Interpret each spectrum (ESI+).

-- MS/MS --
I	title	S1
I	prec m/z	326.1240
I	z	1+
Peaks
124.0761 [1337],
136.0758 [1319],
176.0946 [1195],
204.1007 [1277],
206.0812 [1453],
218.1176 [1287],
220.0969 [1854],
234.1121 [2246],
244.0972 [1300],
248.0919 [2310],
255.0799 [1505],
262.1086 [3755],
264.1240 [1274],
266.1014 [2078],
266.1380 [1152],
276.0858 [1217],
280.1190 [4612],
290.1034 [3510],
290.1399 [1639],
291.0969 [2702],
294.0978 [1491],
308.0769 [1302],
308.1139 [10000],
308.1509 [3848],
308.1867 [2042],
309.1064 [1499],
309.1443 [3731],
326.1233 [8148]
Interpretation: C15H20NO7+; most likely C15H19NO7 as [M+H]+. No structure assigned. Observed at 3.2 min.
Peak assignments: 124.0761 = C7H10NO+ | 136.0758 = C8H10NO+ | 206.0812 = C11H12NO3+ | 218.1176 = C13H16NO2+ | 220.0969 = C12H14NO3+ | 234.1121 = C13H16NO3+ (C2H4O4 lost) | 244.0972 = C14H14NO3+ (CH6O4 lost) | 248.0919 = C13H14NO4+ (C2H6O3 lost) | 264.1240 = C14H18NO4+ (CH2O3 lost) | 266.1014 = C13H16NO5+ (C2H4O2 lost) | 276.0858 = C14H14NO5+ (CH6O2 lost) | 280.1190 = C14H18NO5+ (CH2O2 lost) | 290.1034 = C15H16NO5+ (2 H2O lost) | 294.0978 = C14H16NO6+ (CH4O lost) | 308.1139 = C15H18NO6+ (H2O lost) | 326.1233 = precursor

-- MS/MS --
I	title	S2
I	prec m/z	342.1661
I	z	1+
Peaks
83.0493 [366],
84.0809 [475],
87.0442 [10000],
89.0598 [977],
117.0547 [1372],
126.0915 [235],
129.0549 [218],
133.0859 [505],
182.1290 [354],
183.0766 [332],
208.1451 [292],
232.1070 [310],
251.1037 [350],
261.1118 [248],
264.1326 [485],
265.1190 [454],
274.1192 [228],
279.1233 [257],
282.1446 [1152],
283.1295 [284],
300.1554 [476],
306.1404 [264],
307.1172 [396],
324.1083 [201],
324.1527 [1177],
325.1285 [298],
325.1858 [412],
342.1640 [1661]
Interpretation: Tentative composition C15H24N3O6+. Observed at 4.0 min.
Peak assignments: 84.0809 = C5H10N+ | 87.0442 = C4H7O2+ | 89.0598 = C4H9O2+ | 117.0547 = C5H9O3+ | 133.0859 = C6H13O3+ | 265.1190 = C13H17N2O4+ (C2H7NO2 lost) | 282.1446 = C13H20N3O4+ (C2H4O2 lost) | 300.1554 = C13H22N3O5+ (C2H2O lost) | 342.1640 = precursor

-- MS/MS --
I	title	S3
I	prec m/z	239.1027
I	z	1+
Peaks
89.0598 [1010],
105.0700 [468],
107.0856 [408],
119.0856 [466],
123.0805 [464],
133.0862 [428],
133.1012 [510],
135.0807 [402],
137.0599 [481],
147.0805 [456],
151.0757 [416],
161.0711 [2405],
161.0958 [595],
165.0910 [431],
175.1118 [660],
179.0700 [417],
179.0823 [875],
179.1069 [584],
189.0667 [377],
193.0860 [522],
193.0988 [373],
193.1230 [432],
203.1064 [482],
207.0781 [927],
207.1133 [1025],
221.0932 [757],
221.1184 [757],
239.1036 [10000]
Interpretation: C11H15N2O4+; most likely C11H14N2O4 as [M+H]+. No structure assigned. Observed at 4.2 min.
Possible structures for C11H14N2O4 [M+H]+ (probability): 3-[5-(3-methoxy-3-oxopropyl)pyrazin-2-yl]propanoic acid, COC(=O)CCc1cnc(CCC(=O)O)cn1: 0.27 | something else: 0.73
Peak assignments: 89.0598 = C4H9O2+ | 105.0700 = C8H9+ | 107.0856 = C8H11+ | 119.0856 = C9H11+ | 123.0805 = C8H11O+ | 133.1012 = C10H13+ | 135.0807 = C9H11O+ | 137.0599 = C8H9O2+ | 147.0805 = C10H11O+ (CH4N2O3 lost) | 151.0757 = C9H11O2+ (C2H4N2O2 lost) | 161.0711 = C9H9N2O+ (C2H6O3 lost) | 165.0910 = C10H13O2+ (CH2N2O2 lost) | 179.0700 = C10H11O3+ (CH4N2O lost) | 179.0823 = C9H11N2O2+ (C2H4O2 lost) | 189.0667 = C10H9N2O2+ (CH6O2 lost) | 239.1036 = precursor

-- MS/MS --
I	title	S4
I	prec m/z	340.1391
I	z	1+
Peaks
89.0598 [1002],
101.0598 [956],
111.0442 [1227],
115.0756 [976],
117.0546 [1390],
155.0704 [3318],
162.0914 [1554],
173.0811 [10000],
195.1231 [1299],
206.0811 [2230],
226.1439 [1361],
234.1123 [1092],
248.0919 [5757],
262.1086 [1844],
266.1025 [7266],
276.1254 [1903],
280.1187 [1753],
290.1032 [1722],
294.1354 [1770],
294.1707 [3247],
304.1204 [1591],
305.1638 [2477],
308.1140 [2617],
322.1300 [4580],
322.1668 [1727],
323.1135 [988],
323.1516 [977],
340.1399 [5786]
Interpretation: Composition C16H22NO7+; not identified further. Observed at 4.3 min.
Peak assignments: 89.0598 = C4H9O2+ | 101.0598 = C5H9O2+ | 111.0442 = C6H7O2+ | 115.0756 = C6H11O2+ | 117.0546 = C5H9O3+ | 155.0704 = C8H11O3+ | 162.0914 = C10H12NO+ | 173.0811 = C8H13O4+ | 206.0811 = C11H12NO3+ | 226.1439 = C12H20NO3+ | 234.1123 = C13H16NO3+ | 248.0919 = C13H14NO4+ (C3H8O3 lost) | 266.1025 = C13H16NO5+ (C3H6O2 lost) | 280.1187 = C14H18NO5+ (C2H4O2 lost) | 290.1032 = C15H16NO5+ (CH6O2 lost) | 308.1140 = C15H18NO6+ (CH4O lost) | 323.1135 = C16H19O7+ (NH3 lost) | 340.1399 = precursor

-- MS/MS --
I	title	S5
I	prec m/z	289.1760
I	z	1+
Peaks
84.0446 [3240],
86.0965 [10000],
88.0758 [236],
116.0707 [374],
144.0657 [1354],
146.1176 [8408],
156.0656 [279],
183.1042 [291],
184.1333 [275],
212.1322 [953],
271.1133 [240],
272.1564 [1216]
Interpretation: C13H25N2O5+; most likely C13H24N2O5 as [M+H]+. No structure assigned. Observed at 4.4 min.
Possible structures for C13H24N2O5 [M+H]+ (probability): COC(=O)C(N)CCC(=O)NC(CC(C)C)C(=O)OC (in silico): 0.13 | something else: 0.87
Peak assignments: 84.0446 = C4H6NO+ | 86.0965 = C5H12N+ | 144.0657 = C6H10NO3+ | 146.1176 = C7H16NO2+

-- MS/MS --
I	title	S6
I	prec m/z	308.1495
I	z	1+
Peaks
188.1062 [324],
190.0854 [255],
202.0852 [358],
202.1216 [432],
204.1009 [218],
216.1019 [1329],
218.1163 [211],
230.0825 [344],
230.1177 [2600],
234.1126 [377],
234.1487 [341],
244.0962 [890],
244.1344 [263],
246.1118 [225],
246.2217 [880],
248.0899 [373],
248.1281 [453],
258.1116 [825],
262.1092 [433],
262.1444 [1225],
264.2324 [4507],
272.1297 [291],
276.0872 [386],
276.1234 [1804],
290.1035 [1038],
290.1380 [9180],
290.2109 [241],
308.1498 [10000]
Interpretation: C16H22NO5+; most likely C16H21NO5 as [M+H]+. No structure assigned. Observed at 4.4 min.
Peak assignments: 216.1019 = C13H14NO2+ (C3H8O3 lost) | 230.1177 = C14H16NO2+ (C2H6O3 lost) | 234.1126 = C13H16NO3+ (C3H6O2 lost) | 244.0962 = C14H14NO3+ (C2H8O2 lost) | 248.1281 = C14H18NO3+ (C2H4O2 lost) | 262.1444 = C15H20NO3+ (CH2O2 lost) | 276.1234 = C15H18NO4+ (CH4O lost) | 290.1380 = C16H20NO4+ (H2O lost) | 308.1498 = precursor

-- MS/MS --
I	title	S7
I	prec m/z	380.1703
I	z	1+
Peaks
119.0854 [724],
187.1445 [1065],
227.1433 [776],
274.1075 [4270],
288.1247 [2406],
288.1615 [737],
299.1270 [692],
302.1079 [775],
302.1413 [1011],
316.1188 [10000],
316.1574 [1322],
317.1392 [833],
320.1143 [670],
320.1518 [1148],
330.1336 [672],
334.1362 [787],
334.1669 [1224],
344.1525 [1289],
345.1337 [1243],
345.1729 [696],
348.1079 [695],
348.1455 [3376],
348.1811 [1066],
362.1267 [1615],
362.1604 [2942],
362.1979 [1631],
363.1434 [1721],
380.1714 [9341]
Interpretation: Composition C19H26NO7+; not identified further. Observed at 4.8 min.
Peak assignments: 119.0854 = C9H11+ | 227.1433 = C16H19O+ | 274.1075 = C15H16NO4+ | 299.1270 = C18H19O4+ (CH7NO3 lost) | 316.1188 = C17H18NO5+ (C2H8O2 lost) | 317.1392 = C18H21O5+ (CH5NO2 lost) | 330.1336 = C18H20NO5+ (CH6O2 lost) | 345.1337 = C19H21O6+ (H2O + NH3 lost) | 362.1604 = C19H24NO6+ (H2O lost) | 363.1434 = C19H23O7+ (NH3 lost) | 380.1714 = precursor

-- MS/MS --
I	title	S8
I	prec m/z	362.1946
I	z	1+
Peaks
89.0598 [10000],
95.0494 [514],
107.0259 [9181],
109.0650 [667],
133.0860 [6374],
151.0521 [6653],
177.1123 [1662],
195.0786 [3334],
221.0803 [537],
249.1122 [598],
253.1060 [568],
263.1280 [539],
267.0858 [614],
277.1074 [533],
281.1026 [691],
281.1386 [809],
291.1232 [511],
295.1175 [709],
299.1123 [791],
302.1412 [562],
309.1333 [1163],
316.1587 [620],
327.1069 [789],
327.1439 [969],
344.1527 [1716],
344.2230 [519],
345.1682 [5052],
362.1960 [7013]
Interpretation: C14H33ClNO7+; most likely C14H29ClO7 as [M+NH4]+. No structure assigned. Observed at 4.8 min.
Possible structures for C14H29ClO7 [M+NH4]+ (probability): OCCOCCOCCOCCOCCOCCOCCCl: 0.43 | something else: 0.57
Peak assignments: 89.0598 = C4H9O2+ | 95.0494 = C6H7O+ | 107.0259 = C4H8ClO+ | 109.0650 = C7H9O+ | 133.0860 = C6H13O3+ | 151.0521 = C6H12ClO2+ | 177.1123 = C8H17O4+ | 195.0786 = C8H16ClO3+ | 345.1682 = C14H30ClO7+ (NH3 lost) | 362.1960 = precursor

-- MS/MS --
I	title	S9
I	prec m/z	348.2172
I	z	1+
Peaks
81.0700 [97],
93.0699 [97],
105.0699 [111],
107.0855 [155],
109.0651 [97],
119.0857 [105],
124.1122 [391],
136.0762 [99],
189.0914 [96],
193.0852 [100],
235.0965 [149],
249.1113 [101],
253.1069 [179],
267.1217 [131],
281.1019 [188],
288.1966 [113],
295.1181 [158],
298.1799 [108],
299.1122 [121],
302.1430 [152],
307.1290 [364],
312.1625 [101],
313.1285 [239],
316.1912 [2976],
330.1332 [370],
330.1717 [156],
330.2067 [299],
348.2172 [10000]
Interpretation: Composition C20H30NO4+; not identified further. Observed at 5.0 min.
Peak assignments: 107.0855 = C8H11+ | 124.1122 = C8H14N+ | 235.0965 = C13H15O4+ | 316.1912 = C19H26NO3+ (CH4O lost) | 330.2067 = C20H28NO3+ (H2O lost) | 348.2172 = precursor

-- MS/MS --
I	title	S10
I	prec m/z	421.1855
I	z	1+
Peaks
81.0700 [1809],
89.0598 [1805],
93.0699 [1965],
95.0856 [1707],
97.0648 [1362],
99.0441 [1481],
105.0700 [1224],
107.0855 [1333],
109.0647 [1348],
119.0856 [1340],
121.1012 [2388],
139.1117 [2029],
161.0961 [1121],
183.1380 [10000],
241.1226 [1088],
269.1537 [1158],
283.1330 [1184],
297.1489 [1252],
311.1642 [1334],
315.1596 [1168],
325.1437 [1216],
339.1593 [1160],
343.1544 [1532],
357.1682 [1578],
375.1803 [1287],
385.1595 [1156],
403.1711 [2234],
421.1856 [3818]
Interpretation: C22H29O8+; most likely C22H28O8 as [M+H]+. No structure assigned. Observed at 6.8 min.
Peak assignments: 81.0700 = C6H9+ | 89.0598 = C4H9O2+ | 93.0699 = C7H9+ | 95.0856 = C7H11+ | 97.0648 = C6H9O+ | 99.0441 = C5H7O2+ | 105.0700 = C8H9+ | 107.0855 = C8H11+ | 109.0647 = C7H9O+ | 119.0856 = C9H11+ | 121.1012 = C9H13+ | 139.1117 = C9H15O+ | 161.0961 = C11H13O+ | 183.1380 = C11H19O2+ | 241.1226 = C16H17O2+ | 269.1537 = C18H21O2+ | 283.1330 = C18H19O3+ | 297.1489 = C19H21O3+ | 311.1642 = C20H23O3+ | 315.1596 = C19H23O4+ | 325.1437 = C20H21O4+ (C2H8O4 lost) | 339.1593 = C21H23O4+ (CH6O4 lost) | 343.1544 = C20H23O5+ (C2H6O3 lost) | 375.1803 = C21H27O6+ (CH2O2 lost) | 421.1856 = precursor

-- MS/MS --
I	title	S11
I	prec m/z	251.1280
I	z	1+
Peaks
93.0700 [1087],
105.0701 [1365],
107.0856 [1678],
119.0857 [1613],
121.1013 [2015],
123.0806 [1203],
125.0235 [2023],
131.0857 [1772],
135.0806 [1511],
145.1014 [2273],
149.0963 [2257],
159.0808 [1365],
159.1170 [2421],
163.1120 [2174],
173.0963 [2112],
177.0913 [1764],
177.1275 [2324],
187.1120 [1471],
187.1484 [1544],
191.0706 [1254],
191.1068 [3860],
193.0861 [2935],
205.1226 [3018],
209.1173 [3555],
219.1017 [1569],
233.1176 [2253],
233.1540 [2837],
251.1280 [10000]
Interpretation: Level 3: related to the [M+H]+ ion of Terrecyclic Acid, C=C1C(=O)CC2C3CCC(C(=O)O)C12CC3(C)C, with +O -CH2 (+1.9793 Da). 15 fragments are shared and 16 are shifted. Formula C14H18O4, [M+H]+. The link is tentative. Observed at 7.0 min.
Peak assignments: 93.0700 = C7H9+ | 105.0701 = C8H9+ | 107.0856 = C8H11+ | 119.0857 = C9H11+ | 121.1013 = C9H13+ | 123.0806 = C8H11O+ | 131.0857 = C10H11+ | 135.0806 = C9H11O+ | 145.1014 = C11H13+ | 149.0963 = C10H13O+ | 159.0808 = C11H11O+ (C3H8O3 lost) | 159.1170 = C12H15+ (C2H4O4 lost) | 163.1120 = C11H15O+ (C3H4O3 lost) | 173.0963 = C12H13O+ (C2H6O3 lost) | 177.0913 = C11H13O2+ (C3H6O2 lost) | 177.1275 = C12H17O+ (C2H2O3 lost) | 187.1120 = C13H15O+ (CH2O2 + H2O lost) | 191.1068 = C12H15O2+ (C2H4O2 lost) | 193.0861 = C11H13O3+ (C3H6O lost) | 205.1226 = C13H17O2+ (CH2O2 lost) | 209.1173 = C12H17O3+ (C2H2O lost) | 233.1176 = C14H17O3+ (H2O lost) | 251.1280 = precursor

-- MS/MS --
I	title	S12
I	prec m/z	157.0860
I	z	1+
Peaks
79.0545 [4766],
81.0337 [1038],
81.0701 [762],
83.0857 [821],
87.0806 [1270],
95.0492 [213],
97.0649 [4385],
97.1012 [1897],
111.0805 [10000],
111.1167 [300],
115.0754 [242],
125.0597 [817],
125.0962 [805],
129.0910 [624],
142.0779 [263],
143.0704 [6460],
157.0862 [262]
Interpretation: Composition C8H13O3+; not identified further. Observed at 7.0 min.
Peak assignments: 79.0545 = C6H7+ (C2H6O3 lost) | 81.0337 = C5H5O+ (C3H8O2 lost) | 81.0701 = C6H9+ (C2H4O3 lost) | 83.0857 = C6H11+ (C2H2O3 lost) | 87.0806 = C5H11O+ (C3H2O2 lost) | 97.0649 = C6H9O+ (C2H4O2 lost) | 111.0805 = C7H11O+ (CH2O2 lost) | 125.0597 = C7H9O2+ (CH4O lost) | 129.0910 = C7H13O2+ (CO lost) | 143.0704 = C7H11O3+ (CH2 lost) | 157.0862 = precursor

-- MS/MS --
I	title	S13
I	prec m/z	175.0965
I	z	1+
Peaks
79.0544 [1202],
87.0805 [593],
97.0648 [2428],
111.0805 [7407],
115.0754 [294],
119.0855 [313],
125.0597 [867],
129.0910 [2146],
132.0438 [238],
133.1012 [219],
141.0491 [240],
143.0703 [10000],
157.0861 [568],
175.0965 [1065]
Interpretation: Composition C8H15O4+; not identified further. Observed at 7.1 min.
Peak assignments: 79.0544 = C6H7+ (C2H8O4 lost) | 87.0805 = C5H11O+ (C3H4O3 lost) | 97.0648 = C6H9O+ (C2H6O3 lost) | 111.0805 = C7H11O+ (CH2O2 + H2O lost) | 125.0597 = C7H9O2+ (CH6O2 lost) | 129.0910 = C7H13O2+ (CH2O2 lost) | 143.0703 = C7H11O3+ (CH4O lost) | 157.0861 = C8H13O3+ (H2O lost) | 175.0965 = precursor

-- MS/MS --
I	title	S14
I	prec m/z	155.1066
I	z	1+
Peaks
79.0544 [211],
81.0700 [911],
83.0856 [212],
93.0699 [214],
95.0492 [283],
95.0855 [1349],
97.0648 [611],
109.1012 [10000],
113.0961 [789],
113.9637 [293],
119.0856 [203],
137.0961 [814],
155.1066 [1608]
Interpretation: C9H15O2+; most likely C9H14O2 as [M+H]+. No structure assigned. Observed at 7.3 min.
Possible structures for C9H14O2 [M+H]+ (probability): 2-nonen-4-olide, CCCCCC1C=CC(=O)O1: 0.25 | 2-butan-2-yl-2,3-dihydropyran-6-one, CCC(C)C1CC=CC(=O)O1: 0.05 | 2-butyl-3-methyl-2H-furan-5-one, CCCCC1OC(=O)C=C1C: 0.03 | something else: 0.67
Peak assignments: 81.0700 = C6H9+ (C3H6O2 lost) | 95.0855 = C7H11+ (C2H4O2 lost) | 97.0648 = C6H9O+ (C3H6O lost) | 109.1012 = C8H13+ (CH2O2 lost) | 113.0961 = C7H13O+ (C2H2O lost) | 137.0961 = C9H13O+ (H2O lost) | 155.1066 = precursor

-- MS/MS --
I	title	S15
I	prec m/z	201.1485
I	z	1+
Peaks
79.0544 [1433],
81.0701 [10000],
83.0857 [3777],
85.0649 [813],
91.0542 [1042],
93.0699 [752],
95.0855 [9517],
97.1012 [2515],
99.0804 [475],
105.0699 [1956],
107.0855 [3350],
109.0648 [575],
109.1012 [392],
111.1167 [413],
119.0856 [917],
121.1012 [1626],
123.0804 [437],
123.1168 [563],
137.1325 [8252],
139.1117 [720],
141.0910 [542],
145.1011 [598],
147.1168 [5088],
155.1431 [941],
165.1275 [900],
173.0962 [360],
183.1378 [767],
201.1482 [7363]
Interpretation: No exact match. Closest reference: Brassylic acid, O=C(O)CCCCCCCCCCCC(=O)O ([M+H-H2O]+ 227.1642), shifted by -26.0157 (-C2H2). (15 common, 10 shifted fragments) Ion formula C11H21O3+. The scaffold is a hypothesis. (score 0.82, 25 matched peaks). Observed at 7.3 min.
Peak assignments: 79.0544 = C6H7+ | 81.0701 = C6H9+ | 83.0857 = C6H11+ | 85.0649 = C5H9O+ | 91.0542 = C7H7+ | 93.0699 = C7H9+ | 95.0855 = C7H11+ | 97.1012 = C7H13+ | 99.0804 = C6H11O+ | 105.0699 = C8H9+ (C3H12O3 lost) | 107.0855 = C8H11+ (C3H10O3 lost) | 109.1012 = C8H13+ (C3H8O3 lost) | 111.1167 = C8H15+ (C3H6O3 lost) | 119.0856 = C9H11+ (C2H10O3 lost) | 121.1012 = C9H13+ (C2H8O3 lost) | 123.1168 = C9H15+ (C2H6O3 lost) | 137.1325 = C10H17+ (CH2O2 + H2O lost) | 139.1117 = C9H15O+ (C2H6O2 lost) | 147.1168 = C11H15+ (3 H2O lost) | 155.1431 = C10H19O+ (CH2O2 lost) | 165.1275 = C11H17O+ (2 H2O lost) | 183.1378 = C11H19O2+ (H2O lost) | 201.1482 = precursor

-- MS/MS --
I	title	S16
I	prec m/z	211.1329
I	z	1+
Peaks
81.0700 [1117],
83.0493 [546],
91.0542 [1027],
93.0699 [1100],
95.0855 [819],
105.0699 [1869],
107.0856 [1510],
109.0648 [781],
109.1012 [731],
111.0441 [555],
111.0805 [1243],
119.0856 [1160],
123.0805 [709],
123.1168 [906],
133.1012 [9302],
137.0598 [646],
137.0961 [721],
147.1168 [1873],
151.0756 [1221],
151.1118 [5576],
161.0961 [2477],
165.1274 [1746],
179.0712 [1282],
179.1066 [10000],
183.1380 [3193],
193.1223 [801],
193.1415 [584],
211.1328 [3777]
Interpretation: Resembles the [M+H]+ spectrum of Methyl jasmonate (CCC=CCC1C(=O)CCC1CC(=O)OC, m/z 225.1485); the precursor differs by -CH2. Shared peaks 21, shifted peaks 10. Ion C12H19O3+, neutral C12H18O3. Reads as one CH2 fewer (demethylated form or lower homolog). Treat the relationship as a lead only. Observed at 7.4 min.
Peak assignments: 81.0700 = C6H9+ | 83.0493 = C5H7O+ | 91.0542 = C7H7+ | 93.0699 = C7H9+ | 95.0855 = C7H11+ | 105.0699 = C8H9+ | 107.0856 = C8H11+ | 109.0648 = C7H9O+ | 109.1012 = C8H13+ | 111.0805 = C7H11O+ | 119.0856 = C9H11+ (C3H8O3 lost) | 123.0805 = C8H11O+ (C4H8O2 lost) | 123.1168 = C9H15+ (C3H4O3 lost) | 133.1012 = C10H13+ (C2H6O3 lost) | 137.0598 = C8H9O2+ (C4H10O lost) | 137.0961 = C9H13O+ (C3H6O2 lost) | 147.1168 = C11H15+ (CH2O2 + H2O lost) | 151.0756 = C9H11O2+ (C3H8O lost) | 151.1118 = C10H15O+ (C2H4O2 lost) | 161.0961 = C11H13O+ (CH6O2 lost) | 165.1274 = C11H17O+ (CH2O2 lost) | 179.1066 = C11H15O2+ (CH4O lost) | 193.1223 = C12H17O2+ (H2O lost) | 211.1328 = precursor

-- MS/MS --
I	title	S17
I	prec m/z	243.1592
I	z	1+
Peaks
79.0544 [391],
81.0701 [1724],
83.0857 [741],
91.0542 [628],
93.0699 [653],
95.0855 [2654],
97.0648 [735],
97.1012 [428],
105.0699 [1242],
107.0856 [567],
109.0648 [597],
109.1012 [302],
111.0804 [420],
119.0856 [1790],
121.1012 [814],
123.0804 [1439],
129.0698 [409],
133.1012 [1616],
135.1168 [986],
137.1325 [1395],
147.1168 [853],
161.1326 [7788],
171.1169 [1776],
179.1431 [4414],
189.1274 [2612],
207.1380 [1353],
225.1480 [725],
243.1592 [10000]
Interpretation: Composition C13H23O4+; not identified further. Observed at 7.8 min.
Peak assignments: 79.0544 = C6H7+ | 81.0701 = C6H9+ | 83.0857 = C6H11+ | 91.0542 = C7H7+ | 93.0699 = C7H9+ | 95.0855 = C7H11+ | 97.0648 = C6H9O+ | 97.1012 = C7H13+ | 105.0699 = C8H9+ | 107.0856 = C8H11+ | 109.0648 = C7H9O+ | 111.0804 = C7H11O+ | 119.0856 = C9H11+ | 121.1012 = C9H13+ | 123.0804 = C8H11O+ | 129.0698 = C10H9+ | 133.1012 = C10H13+ | 135.1168 = C10H15+ | 137.1325 = C10H17+ | 147.1168 = C11H15+ (C2H8O4 lost) | 161.1326 = C12H17+ (CH6O4 lost) | 171.1169 = C13H15+ (H8O4 lost) | 179.1431 = C12H19O+ (CH2O2 + H2O lost) | 189.1274 = C13H17O+ (3 H2O lost) | 207.1380 = C13H19O2+ (2 H2O lost) | 225.1480 = C13H21O3+ (H2O lost) | 243.1592 = precursor

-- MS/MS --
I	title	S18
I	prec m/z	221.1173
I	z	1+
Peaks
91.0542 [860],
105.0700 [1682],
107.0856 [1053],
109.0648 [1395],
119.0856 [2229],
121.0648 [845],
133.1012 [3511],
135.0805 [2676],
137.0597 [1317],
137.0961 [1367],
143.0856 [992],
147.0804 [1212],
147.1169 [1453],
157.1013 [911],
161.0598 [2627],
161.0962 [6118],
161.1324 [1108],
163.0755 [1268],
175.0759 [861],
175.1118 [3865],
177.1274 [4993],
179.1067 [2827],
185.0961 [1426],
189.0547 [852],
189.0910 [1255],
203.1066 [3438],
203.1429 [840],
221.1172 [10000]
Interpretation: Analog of Eremofortin B (C=C(C)C1CC2(C)C(=CC1=O)C1OC1C(O)C2C); mass difference -28.0313, -C2H4. (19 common, 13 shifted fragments) Formula C13H16O3, [M+H]+. The scaffold is a hypothesis. Observed at 7.8 min.
Peak assignments: 91.0542 = C7H7+ | 105.0700 = C8H9+ | 107.0856 = C8H11+ | 109.0648 = C7H9O+ | 119.0856 = C9H11+ | 121.0648 = C8H9O+ | 133.1012 = C10H13+ (C3H4O3 lost) | 135.0805 = C9H11O+ (C4H6O2 lost) | 137.0597 = C8H9O2+ (C5H8O lost) | 137.0961 = C9H13O+ (C4H4O2 lost) | 143.0856 = C11H11+ (C2H6O3 lost) | 147.0804 = C10H11O+ (C3H6O2 lost) | 147.1169 = C11H15+ (C2H2O3 lost) | 157.1013 = C12H13+ (CH2O2 + H2O lost) | 161.0598 = C10H9O2+ (C3H8O lost) | 161.0962 = C11H13O+ (C2H4O2 lost) | 163.0755 = C10H11O2+ (C3H6O lost) | 175.1118 = C12H15O+ (CH2O2 lost) | 177.1274 = C12H17O+ (CO2 lost) | 179.1067 = C11H15O2+ (C2H2O lost) | 185.0961 = C13H13O+ (2 H2O lost) | 189.0910 = C12H13O2+ (CH4O lost) | 203.1066 = C13H15O2+ (H2O lost) | 221.1172 = precursor

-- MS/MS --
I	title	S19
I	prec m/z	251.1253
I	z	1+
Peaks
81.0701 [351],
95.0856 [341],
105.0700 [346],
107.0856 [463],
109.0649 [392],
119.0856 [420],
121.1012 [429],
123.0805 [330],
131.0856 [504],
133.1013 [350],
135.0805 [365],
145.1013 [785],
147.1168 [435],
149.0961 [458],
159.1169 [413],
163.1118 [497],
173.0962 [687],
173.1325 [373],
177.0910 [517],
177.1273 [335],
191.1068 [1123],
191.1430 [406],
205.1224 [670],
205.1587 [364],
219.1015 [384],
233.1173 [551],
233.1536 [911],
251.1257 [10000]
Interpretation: C12H20NaO4+; most likely C12H20O4 as [M+Na]+. No structure assigned. Observed at 8.0 min.
Peak assignments: 81.0701 = C6H9+ | 95.0856 = C7H11+ | 105.0700 = C8H9+ | 107.0856 = C8H11+ | 109.0649 = C7H9O+ | 119.0856 = C9H11+ | 121.1012 = C9H13+ | 123.0805 = C8H11O+ | 131.0856 = C10H11+ | 133.1013 = C10H13+ | 135.0805 = C9H11O+ | 145.1013 = C11H13+ | 147.1168 = C11H15+ | 149.0961 = C10H13O+ | 159.1169 = C12H15+ (H5NaO4 lost) | 163.1118 = C11H15O+ (CH5NaO3 lost) | 173.0962 = C12H13O+ (H7NaO3 lost) | 177.0910 = C11H13O2+ (CH7NaO2 lost) | 177.1273 = C12H17O+ (H3NaO3 lost) | 191.1068 = C12H15O2+ (H5NaO2 lost) | 251.1257 = precursor

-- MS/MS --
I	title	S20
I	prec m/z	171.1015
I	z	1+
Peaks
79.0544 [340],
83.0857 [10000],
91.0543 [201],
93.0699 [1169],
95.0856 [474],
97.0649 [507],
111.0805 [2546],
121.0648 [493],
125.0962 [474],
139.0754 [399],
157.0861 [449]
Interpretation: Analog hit: Vanylglycol | COc1cc(C(O)CO)ccc1O | [M+H-H2O]+ | delta +4.0313 | +H4. 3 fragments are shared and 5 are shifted. That gives C9H15O3+. The scaffold is a hypothesis. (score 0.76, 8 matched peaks). Observed at 8.2 min.
Peak assignments: 79.0544 = C6H7+ (C3H8O3 lost) | 83.0857 = C6H11+ (C3H4O3 lost) | 91.0543 = C7H7+ (C2H8O3 lost) | 93.0699 = C7H9+ (C2H6O3 lost) | 95.0856 = C7H11+ (C2H4O3 lost) | 97.0649 = C6H9O+ (C3H6O2 lost) | 111.0805 = C7H11O+ (C2H4O2 lost) | 121.0648 = C8H9O+ (CH6O2 lost) | 125.0962 = C8H13O+ (CH2O2 lost) | 139.0754 = C8H11O2+ (CH4O lost)

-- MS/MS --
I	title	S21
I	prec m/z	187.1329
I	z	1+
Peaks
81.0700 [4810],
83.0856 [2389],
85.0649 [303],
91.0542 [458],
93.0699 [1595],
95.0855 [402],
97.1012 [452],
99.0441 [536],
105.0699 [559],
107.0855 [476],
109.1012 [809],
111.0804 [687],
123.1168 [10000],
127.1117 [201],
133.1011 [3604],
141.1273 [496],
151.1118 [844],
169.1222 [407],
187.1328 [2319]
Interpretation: Composition C10H19O3+; not identified further. Observed at 8.4 min.
Peak assignments: 81.0700 = C6H9+ | 83.0856 = C6H11+ | 91.0542 = C7H7+ (C3H12O3 lost) | 93.0699 = C7H9+ (C3H10O3 lost) | 95.0855 = C7H11+ (C3H8O3 lost) | 97.1012 = C7H13+ (C3H6O3 lost) | 99.0441 = C5H7O2+ (C5H12O lost) | 105.0699 = C8H9+ (C2H10O3 lost) | 107.0855 = C8H11+ (C2H8O3 lost) | 109.1012 = C8H13+ (C2H6O3 lost) | 111.0804 = C7H11O+ (C3H8O2 lost) | 123.1168 = C9H15+ (CH2O2 + H2O lost) | 133.1011 = C10H13+ (3 H2O lost) | 141.1273 = C9H17O+ (CH2O2 lost) | 151.1118 = C10H15O+ (2 H2O lost) | 169.1222 = C10H17O2+ (H2O lost) | 187.1328 = precursor

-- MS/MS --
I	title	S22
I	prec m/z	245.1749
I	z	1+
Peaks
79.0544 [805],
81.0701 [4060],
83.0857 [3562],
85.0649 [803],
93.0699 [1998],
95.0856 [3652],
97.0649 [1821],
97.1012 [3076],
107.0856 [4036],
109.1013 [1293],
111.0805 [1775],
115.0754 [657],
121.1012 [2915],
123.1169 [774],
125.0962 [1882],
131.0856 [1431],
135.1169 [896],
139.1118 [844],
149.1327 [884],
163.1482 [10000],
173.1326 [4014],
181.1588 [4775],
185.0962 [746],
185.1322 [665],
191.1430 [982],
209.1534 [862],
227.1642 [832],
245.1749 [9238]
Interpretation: C13H24O4, [M+H]+: Brassylic acid or an isomer (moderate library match). C(CCCCCCCCCC(=O)O)CC(=O)O The spectrum does not place double bonds or branches. Observed at 8.6 min.
Peak assignments: 79.0544 = C6H7+ | 81.0701 = C6H9+ | 83.0857 = C6H11+ | 85.0649 = C5H9O+ | 93.0699 = C7H9+ | 95.0856 = C7H11+ | 97.0649 = C6H9O+ | 97.1012 = C7H13+ | 107.0856 = C8H11+ | 109.1013 = C8H13+ | 111.0805 = C7H11O+ | 115.0754 = C6H11O2+ | 121.1012 = C9H13+ | 123.1169 = C9H15+ | 125.0962 = C8H13O+ | 131.0856 = C10H11+ | 135.1169 = C10H15+ | 139.1118 = C9H15O+ | 149.1327 = C11H17+ (C2H8O4 lost) | 163.1482 = C12H19+ (CH6O4 lost) | 173.1326 = C13H17+ (H8O4 lost) | 181.1588 = C12H21O+ (CH2O2 + H2O lost) | 191.1430 = C13H19O+ (3 H2O lost) | 209.1534 = C13H21O2+ (2 H2O lost) | 227.1642 = C13H23O3+ (H2O lost) | 245.1749 = precursor

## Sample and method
Source given for the study: environmental samples
Instrument: Q Exactive
Preparation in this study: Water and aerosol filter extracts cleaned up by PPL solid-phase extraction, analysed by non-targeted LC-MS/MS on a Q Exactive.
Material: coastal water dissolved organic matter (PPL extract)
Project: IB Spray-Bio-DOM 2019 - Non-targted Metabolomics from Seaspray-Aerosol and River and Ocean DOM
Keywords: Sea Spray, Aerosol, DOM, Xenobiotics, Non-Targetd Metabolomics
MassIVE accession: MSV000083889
